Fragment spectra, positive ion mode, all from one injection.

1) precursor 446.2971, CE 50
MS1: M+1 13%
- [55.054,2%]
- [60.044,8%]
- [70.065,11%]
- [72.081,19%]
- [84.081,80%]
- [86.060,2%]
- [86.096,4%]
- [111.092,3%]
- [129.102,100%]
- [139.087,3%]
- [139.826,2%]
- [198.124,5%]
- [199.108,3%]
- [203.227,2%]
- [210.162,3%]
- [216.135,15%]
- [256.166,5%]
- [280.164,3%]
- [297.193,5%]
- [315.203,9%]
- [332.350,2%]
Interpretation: C20H40N5O6+; most likely C20H39N5O6 as [M+H]+. No structure assigned. (p = 0.99). Elutes at 9.8 min.
Annotated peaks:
60.044 C2H6NO+
70.065 C4H8N+
72.081 C4H10N+
84.081 C5H10N+
86.096 C5H12N+
129.102 C6H13N2O+
198.124 C9H16N3O2+
216.135 C9H18N3O3+
256.166 C12H22N3O3+
297.193 C14H25N4O3+
315.203 C14H27N4O4+

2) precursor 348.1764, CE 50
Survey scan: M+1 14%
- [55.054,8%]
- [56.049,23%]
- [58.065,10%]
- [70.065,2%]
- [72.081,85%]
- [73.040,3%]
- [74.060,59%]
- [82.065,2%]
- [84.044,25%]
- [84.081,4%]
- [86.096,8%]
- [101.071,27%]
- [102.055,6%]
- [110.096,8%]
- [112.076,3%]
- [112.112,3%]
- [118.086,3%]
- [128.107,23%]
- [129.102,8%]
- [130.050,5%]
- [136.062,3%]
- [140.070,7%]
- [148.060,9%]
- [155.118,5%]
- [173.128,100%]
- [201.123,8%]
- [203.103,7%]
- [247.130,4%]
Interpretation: C14H26N3O7+; most likely C14H25N3O7 as [M+H]+. No structure assigned. (p = 1.00). Elutes at 9.8 min.
Annotated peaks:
55.054 C4H7+
56.049 C3H6N+
58.065 C3H8N+
72.081 C4H10N+
74.060 C3H8NO+
84.044 C4H6NO+
86.096 C5H12N+
101.071 C4H9N2O+
102.055 C4H8NO2+
110.096 C7H12N+
128.107 C7H14NO+
129.102 C6H13N2O+
130.050 C5H8NO3+
140.070 C7H10NO2+
148.060 C5H10NO4+
155.118 C8H15N2O+
173.128 C8H17N2O2+
201.123 C9H17N2O3+
203.103 C8H15N2O4+
Chance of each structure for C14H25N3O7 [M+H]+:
Thr-Val-Glu, CC(C)C(NC(=O)C(N)C(C)O)C(=O)NC(CCC(=O)O)C(=O)O, p=0.43
not listed, p=0.57

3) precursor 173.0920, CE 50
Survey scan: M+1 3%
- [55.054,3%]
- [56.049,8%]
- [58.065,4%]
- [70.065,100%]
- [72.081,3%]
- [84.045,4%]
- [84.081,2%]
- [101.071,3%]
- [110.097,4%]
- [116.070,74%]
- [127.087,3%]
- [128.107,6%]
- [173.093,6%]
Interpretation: [M+H]+ of C7H12N2O3: Glycyl-L-proline, NCC(=O)N1CCCC1C(=O)O, or an isomer much like it. (p = 0.95). Elutes at 9.8 min.
Annotated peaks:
56.049 C3H6N+
70.065 C4H8N+
84.045 C4H6NO+ (C3H7NO2 lost)
116.070 C5H10NO2+ (C2H3NO lost)
173.093 C7H13N2O3+ (precursor)
Chance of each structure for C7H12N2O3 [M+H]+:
Glycyl-L-proline, NCC(=O)N1CCCC1C(=O)O, p=0.95
not listed, p=0.05

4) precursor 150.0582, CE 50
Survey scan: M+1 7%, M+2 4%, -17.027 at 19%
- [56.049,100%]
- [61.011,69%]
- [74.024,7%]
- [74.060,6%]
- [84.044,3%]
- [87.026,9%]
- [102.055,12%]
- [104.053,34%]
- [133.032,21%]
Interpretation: [M+H]+, C5H11NO2S, CSCCC(N)C(=O)O, Methionine [level 2]. Elutes at 9.8 min.
Annotated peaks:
56.049 C3H6N+ (C2H6O2S lost)
61.011 C2H5S+ (C3H7NO2 lost)
74.024 C2H4NO2+ (C3H8S lost)
74.060 C3H8NO+ (C2H4OS lost)
84.044 C4H6NO+ (CH6OS lost)
87.026 C4H7S+ (CH5NO2 lost)
102.055 C4H8NO2+ (CH4S lost)
104.053 C4H10NS+ (CH2O2 lost)
133.032 C5H9O2S+ (NH3 lost)

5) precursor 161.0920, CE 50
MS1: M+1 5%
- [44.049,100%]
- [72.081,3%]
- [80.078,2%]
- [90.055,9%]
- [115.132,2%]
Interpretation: The ion is C6H13N2O3+. (p = 0.93). Elutes at 9.8 min.
Annotated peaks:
44.049 C2H6N+
90.055 C3H8NO2+ (C3H5NO lost)

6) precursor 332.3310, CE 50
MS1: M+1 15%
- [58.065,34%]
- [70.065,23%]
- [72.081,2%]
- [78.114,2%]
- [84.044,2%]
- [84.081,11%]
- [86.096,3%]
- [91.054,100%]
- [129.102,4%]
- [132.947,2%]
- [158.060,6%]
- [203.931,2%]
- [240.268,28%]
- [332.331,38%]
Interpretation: The ion is C23H42N+. (p = 1.00). Elutes at 9.8 min.
Annotated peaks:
58.065 C3H8N+
70.065 C4H8N+
84.081 C5H10N+
91.054 C7H7+
240.268 C16H34N+ (C7H8 lost)
332.331 C23H42N+ (precursor)

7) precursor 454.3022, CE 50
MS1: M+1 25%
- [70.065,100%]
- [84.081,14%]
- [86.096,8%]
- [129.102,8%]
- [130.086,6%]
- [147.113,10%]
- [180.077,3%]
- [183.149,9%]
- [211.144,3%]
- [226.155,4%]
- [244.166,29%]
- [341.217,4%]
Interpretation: C22H40N5O5+; most likely C22H39N5O5 as [M+H]+. No structure assigned. (p = 0.99). Elutes at 9.8 min.
Annotated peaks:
70.065 C4H8N+
84.081 C5H10N+
86.096 C5H12N+
129.102 C6H13N2O+
130.086 C6H12NO2+
147.113 C6H15N2O2+
183.149 C10H19N2O+
226.155 C11H20N3O2+
244.166 C11H22N3O3+
Chance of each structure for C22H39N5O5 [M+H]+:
CCC(C)C(N)C(=O)N1CCCC1C(=O)N1CCCC1C(=O)NC(CCCCN)C(=O)O (in silico), p=0.20
not listed, p=0.80

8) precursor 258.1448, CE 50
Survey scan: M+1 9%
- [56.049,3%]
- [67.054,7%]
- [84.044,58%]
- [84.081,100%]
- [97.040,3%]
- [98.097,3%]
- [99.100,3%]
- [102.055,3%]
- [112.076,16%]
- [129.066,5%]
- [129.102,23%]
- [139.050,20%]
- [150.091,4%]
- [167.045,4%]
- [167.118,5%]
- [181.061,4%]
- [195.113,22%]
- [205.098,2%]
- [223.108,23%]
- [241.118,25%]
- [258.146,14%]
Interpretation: The ion is C11H20N3O4+. (p = 0.99). Elutes at 9.8 min.
Annotated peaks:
67.054 C5H7+
84.044 C4H6NO+
84.081 C5H10N+
112.076 C6H10NO+
129.066 C5H9N2O2+
129.102 C6H13N2O+
139.050 C6H7N2O2+
150.091 C9H12NO+
167.118 C9H15N2O+ (C2H5NO3 lost)
181.061 C8H9N2O3+ (C3H11NO lost)
195.113 C10H15N2O2+ (CH5NO2 lost)
223.108 C11H15N2O3+ (H2O + NH3 lost)
241.118 C11H17N2O4+ (NH3 lost)
258.146 C11H20N3O4+ (precursor)

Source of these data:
Source: Escherichia coli
Instrument: Thermo Orbitrap Exploris 240
Material: culture supernatant
Time: 2 h
Dose: 4x MIC
Strain: clinical isolate
Dataset: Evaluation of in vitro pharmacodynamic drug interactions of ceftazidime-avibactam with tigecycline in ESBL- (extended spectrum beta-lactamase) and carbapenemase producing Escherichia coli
